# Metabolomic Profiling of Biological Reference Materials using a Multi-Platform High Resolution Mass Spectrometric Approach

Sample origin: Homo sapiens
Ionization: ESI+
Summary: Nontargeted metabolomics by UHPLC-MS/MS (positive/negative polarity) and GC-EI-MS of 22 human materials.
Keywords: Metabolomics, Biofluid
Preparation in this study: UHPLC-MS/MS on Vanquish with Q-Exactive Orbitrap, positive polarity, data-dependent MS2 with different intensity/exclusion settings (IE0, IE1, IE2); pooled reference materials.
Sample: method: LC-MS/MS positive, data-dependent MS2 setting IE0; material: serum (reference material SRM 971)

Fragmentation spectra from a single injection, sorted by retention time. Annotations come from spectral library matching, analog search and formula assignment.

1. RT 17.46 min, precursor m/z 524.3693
60.0810 2
86.0963 6 C5H12N+
104.1068 66 C5H14NO+
184.0731 100 C5H15NO4P+
341.3050 3
506.3602 8 C26H53NO6P+
524.3725 30 C26H55NO7P+ (precursor)
What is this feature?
Level 3: LPC 18:0 | C26H54NO7P | [M+H]+. The spectrum gives chain length, not branching or attachment site.

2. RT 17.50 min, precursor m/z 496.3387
86.0963 6 C5H12N+
104.1068 68 C5H14NO+
184.0732 100 C5H15NO4P+
258.1097 2
313.2729 3
478.3287 10 C24H49NO6P+
496.3389 33 C24H51NO7P+ (precursor)
Best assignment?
Fragments are those of a lysophosphatidylcholine. Mass fits LPC 16:0, C24H50NO7P, as [M+H]+.

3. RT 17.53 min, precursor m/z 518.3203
51.0272 5
86.0963 14 C5H12N+
104.1068 98 C5H14NO+
146.9816 16 C2H5NaO4P+
313.2730 9 C19H37O3+
459.2472 100 C21H41NaO7P+
518.3207 29 C24H50NNaO7P+ (precursor)
What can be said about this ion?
[M+Na]+ of LPC 16:0, C24H50NO7P; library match, given at the level the spectrum supports.

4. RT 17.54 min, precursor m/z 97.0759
53.9921 3
56.0498 21 C3H6N+
57.0577 5
68.0496 3 C4H6N+
70.0651 14 C4H8N+
80.0494 5 C5H6N+
97.0759 100 C5H9N2+ (precursor)
What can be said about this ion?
The ion is C5H9N2+.

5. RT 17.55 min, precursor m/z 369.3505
81.0698 11 C6H9+
83.0854 8 C6H11+
95.0854 14 C7H11+
109.1011 16 C8H13+
123.1166 8 C9H15+
135.1166 18 C10H15+
147.1166 31 C11H15+
149.1323 11 C11H17+
161.1322 25 C12H17+
175.1478 12 C13H19+
215.1789 8 C16H23+
243.2103 9 C18H27+
259.2416 7 C19H31+
369.3507 100 C27H45+ (precursor)
Identity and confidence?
The ion is C27H45+. Likely class: Steroids and steroid derivatives.

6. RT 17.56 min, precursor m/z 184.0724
60.0811 6 C3H10N+
86.0963 26 C5H12N+
89.8616 1
96.0431 1
119.9674 1
124.9996 12 C2H6O4P+
184.0731 100 C5H15NO4P+ (precursor)
What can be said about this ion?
The ion is C5H15NO4P+. Possibly formed in the source.

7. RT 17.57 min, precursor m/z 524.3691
86.0962 5 C5H12N+
104.1068 63 C5H14NO+
184.0731 100 C5H15NO4P+
341.3064 2
506.3584 9 C26H53NO6P+
524.3722 27 C26H55NO7P+ (precursor)
Annotation?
Fragments are those of a lysophosphatidylcholine. Mass fits LPC 18:0, C26H54NO7P, as [M+H]+. Branching and the place of the chain on the backbone are not determined.

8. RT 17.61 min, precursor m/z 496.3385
86.0963 6 C5H12N+
104.1069 69 C5H14NO+
184.0732 100 C5H15NO4P+
313.2733 2
478.3287 9 C24H49NO6P+
496.3391 31 C24H51NO7P+ (precursor)
Which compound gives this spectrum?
Level 3: LPC 16:0 | C24H50NO7P | [M+H]+.

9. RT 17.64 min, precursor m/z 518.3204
51.0273 5
86.0963 13 C5H12N+
104.1069 94 C5H14NO+
146.9817 15 C2H5NaO4P+
313.2733 8 C19H37O3+
459.2475 100 C21H41NaO7P+
518.3196 29 C24H50NNaO7P+ (precursor)
Annotation?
Lipid LPC 16:0 (C24H50NO7P, [M+Na]+), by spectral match.

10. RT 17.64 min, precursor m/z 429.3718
57.0702 11 C4H9+
71.0856 9 C5H11+
85.1012 6 C6H13+
149.0961 7 C10H13O+
163.1116 20 C11H15O+
165.0909 100 C10H13O2+
175.1118 5 C12H15O+
177.0909 8 C11H13O2+
191.1065 11 C12H15O2+
205.1222 12 C13H17O2+
219.1376 8 C14H19O2+
233.1532 5 C15H21O2+
401.3398 5 C27H45O2+
429.3722 64 C29H49O2+ (precursor)
Best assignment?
The ion is C29H49O2+. Likely class: Prenol lipids.

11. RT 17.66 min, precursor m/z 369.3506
81.0699 9 C6H9+
83.0854 7 C6H11+
95.0854 14 C7H11+
109.1011 14 C8H13+
123.1167 8 C9H15+
135.1167 20 C10H15+
147.1168 28 C11H15+
149.1325 9 C11H17+
161.1324 27 C12H17+
175.1481 11 C13H19+
215.1790 7 C16H23+
243.2103 7 C18H27+
259.2416 8 C19H31+
369.3510 100 C27H45+ (precursor)
Identity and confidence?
The ion is C27H45+.

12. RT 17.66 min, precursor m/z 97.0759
52.8938 3
56.0498 18 C3H6N+
70.0652 15 C4H8N+
80.0498 7 C5H6N+
97.0759 100 C5H9N2+ (precursor)
What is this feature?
The ion is C5H9N2+.

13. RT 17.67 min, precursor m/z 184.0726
60.0810 5 C3H10N+
60.0835 1
71.0732 1
86.0963 25 C5H12N+
118.9673 1
119.9700 1
124.9654 1
124.9997 14 C2H6O4P+
184.0733 100 C5H15NO4P+ (precursor)
What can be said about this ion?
The ion is C5H15NO4P+. Possibly formed in the source.

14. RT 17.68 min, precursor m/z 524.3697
86.0963 6 C5H12N+
104.1069 64 C5H14NO+
184.0732 100 C5H15NO4P+
258.1107 2
341.3058 3
506.3598 8 C26H53NO6P+
524.3724 28 C26H55NO7P+ (precursor)
What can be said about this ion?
Lipid: LPC 18:0 (C26H54NO7P, [M+H]+). Branching and the place of the chain on the backbone are not determined.

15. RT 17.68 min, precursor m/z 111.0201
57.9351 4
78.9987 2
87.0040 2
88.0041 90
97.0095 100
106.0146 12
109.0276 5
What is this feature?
Not annotated.

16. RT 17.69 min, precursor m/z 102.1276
58.0654 9 C3H8N+
59.0732 5
60.0446 1
61.0398 2
72.0807 2 C4H10N+
74.0603 1
74.0963 14 C4H12N+
87.0676 1
102.1276 100 C6H16N+ (precursor)
What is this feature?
The ion is C6H16N+.

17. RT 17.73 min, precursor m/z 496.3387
86.0963 6 C5H12N+
104.1068 67 C5H14NO+
184.0732 100 C5H15NO4P+
313.2729 3
478.3284 9 C24H49NO6P+
496.3389 32 C24H51NO7P+ (precursor)
Best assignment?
LPC 16:0, C24H50NO7P, [M+H]+; lysophosphatidylcholine by its class-specific fragments.

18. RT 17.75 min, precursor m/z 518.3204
51.0273 5
86.0963 15 C5H12N+
104.1068 94 C5H14NO+
146.9816 17 C2H5NaO4P+
313.2731 10 C19H37O3+
459.2473 100 C21H41NaO7P+
518.3201 27 C24H50NNaO7P+ (precursor)
What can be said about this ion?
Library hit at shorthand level: LPC 16:0 | C24H50NO7P | [M+Na]+.

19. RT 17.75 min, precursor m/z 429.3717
57.0701 10 C4H9+
71.0855 10 C5H11+
85.1011 6 C6H13+
95.0853 4
149.0960 7 C10H13O+
163.1115 17 C11H15O+
165.0908 100 C10H13O2+
175.1116 5 C12H15O+
177.0907 7 C11H13O2+
191.1063 9 C12H15O2+
205.1219 12 C13H17O2+
219.1376 8 C14H19O2+
233.1535 4 C15H21O2+
429.3721 64 C29H49O2+ (precursor)
What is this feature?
The ion is C29H49O2+. Likely class: Prenol lipids.

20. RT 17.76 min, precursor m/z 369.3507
81.0698 9 C6H9+
83.0854 7 C6H11+
95.0854 14 C7H11+
109.1011 16 C8H13+
123.1168 8 C9H15+
135.1167 19 C10H15+
147.1167 29 C11H15+
149.1325 10 C11H17+
161.1323 26 C12H17+
175.1480 11 C13H19+
215.1793 8 C16H23+
243.2103 9 C18H27+
259.2416 7 C19H31+
369.3510 100 C27H45+ (precursor)
What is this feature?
The ion is C27H45+.

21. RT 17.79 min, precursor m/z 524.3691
86.0963 5 C5H12N+
104.1069 66 C5H14NO+
184.0732 100 C5H15NO4P+
258.1104 2
341.3052 2
506.3599 9 C26H53NO6P+
524.3721 28 C26H55NO7P+ (precursor)
Annotation?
Level 3: LPC 18:0 | C26H54NO7P | [M+H]+.

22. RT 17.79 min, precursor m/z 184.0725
60.0810 5 C3H10N+
70.9198 1
86.0963 26 C5H12N+
118.9676 1
124.9998 11 C2H6O4P+
142.9833 2
181.8899 1
184.0732 100 C5H15NO4P+ (precursor)
What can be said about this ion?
The ion is C5H15NO4P+. Possibly formed in the source.

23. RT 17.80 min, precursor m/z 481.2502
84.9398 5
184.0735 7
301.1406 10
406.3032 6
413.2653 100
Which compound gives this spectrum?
Unassigned.

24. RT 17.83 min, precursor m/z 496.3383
86.0963 6 C5H12N+
104.1069 69 C5H14NO+
184.0732 100 C5H15NO4P+
313.2733 3
478.3285 10 C24H49NO6P+
496.3390 30 C24H51NO7P+ (precursor)
Which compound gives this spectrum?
Lipid: LPC 16:0 (C24H50NO7P, [M+H]+).

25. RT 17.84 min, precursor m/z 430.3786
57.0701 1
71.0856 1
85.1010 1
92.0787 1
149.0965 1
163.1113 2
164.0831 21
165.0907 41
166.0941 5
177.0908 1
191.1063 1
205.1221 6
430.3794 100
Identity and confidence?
Unassigned.

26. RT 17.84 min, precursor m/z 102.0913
58.0654 28 C3H8N+
59.0732 21
61.0396 2
72.0807 5 C4H10N+
74.0964 37 C4H12N+
90.0395 2
102.0913 100 C5H12NO+ (precursor)
Best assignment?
The ion is C5H12NO+.

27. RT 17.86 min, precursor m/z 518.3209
51.0272 5
86.0963 13 C5H12N+
104.1068 94 C5H14NO+
146.9816 16 C2H5NaO4P+
313.2731 10 C19H37O3+
459.2472 100 C21H41NaO7P+
518.3206 25 C24H50NNaO7P+ (precursor)
Annotation?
[M+Na]+ of LPC 16:0, C24H50NO7P; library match, given at the level the spectrum supports. The spectrum gives chain length, not branching or attachment site.

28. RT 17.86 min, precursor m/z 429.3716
57.0701 11 C4H9+
71.0854 11 C5H11+
85.1011 6 C6H13+
95.0855 4 C7H11+
149.0957 4 C10H13O+
163.1115 15 C11H15O+
165.0909 100 C10H13O2+
175.1113 4 C12H15O+
177.0906 6 C11H13O2+
191.1063 9 C12H15O2+
205.1221 12 C13H17O2+
219.1377 7 C14H19O2+
401.3419 4 C27H45O2+
429.3719 62 C29H49O2+ (precursor)
Which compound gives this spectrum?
The ion is C29H49O2+. Likely class: Prenol lipids.

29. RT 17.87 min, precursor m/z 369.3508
81.0698 11 C6H9+
83.0854 9 C6H11+
95.0854 14 C7H11+
109.1011 17 C8H13+
123.1167 9 C9H15+
135.1167 20 C10H15+
147.1167 29 C11H15+
149.1323 11 C11H17+
161.1323 27 C12H17+
175.1480 12 C13H19+
215.1791 8 C16H23+
243.2102 9 C18H27+
259.2414 8 C19H31+
369.3509 100 C27H45+ (precursor)
Annotation?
The ion is C27H45+.

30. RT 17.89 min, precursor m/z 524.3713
60.0810 2
86.0963 7 C5H12N+
104.1069 63 C5H14NO+
184.0732 100 C5H15NO4P+
258.1104 3
506.3595 10 C26H53NO6P+
524.3706 26 C26H55NO7P+ (precursor)
What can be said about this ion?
Level 3: LPC 18:0 | C26H54NO7P | [M+H]+.

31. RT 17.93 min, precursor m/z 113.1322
57.0701 100 C4H9+
69.0448 36
71.0855 29 C5H11+
73.9106 4
90.0008 6
99.0057 9
107.0478 4
108.0111 5
Annotation?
The ion is C8H17+.

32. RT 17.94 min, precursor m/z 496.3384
86.0963 7 C5H12N+
104.1068 69 C5H14NO+
184.0731 100 C5H15NO4P+
313.2727 3
478.3285 9 C24H49NO6P+
496.3387 33 C24H51NO7P+ (precursor)
What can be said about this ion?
LPC 16:0, C24H50NO7P, [M+H]+; lysophosphatidylcholine by its class-specific fragments.

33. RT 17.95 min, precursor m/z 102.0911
58.0653 24 C3H8N+
59.0732 18
60.0446 2 C2H6NO+
61.0399 3
72.0808 3 C4H10N+
72.9202 2
74.0598 2 C3H8NO+
74.0964 38 C4H12N+
87.0678 3
102.0913 100 C5H12NO+ (precursor)
Annotation?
The ion is C5H12NO+.
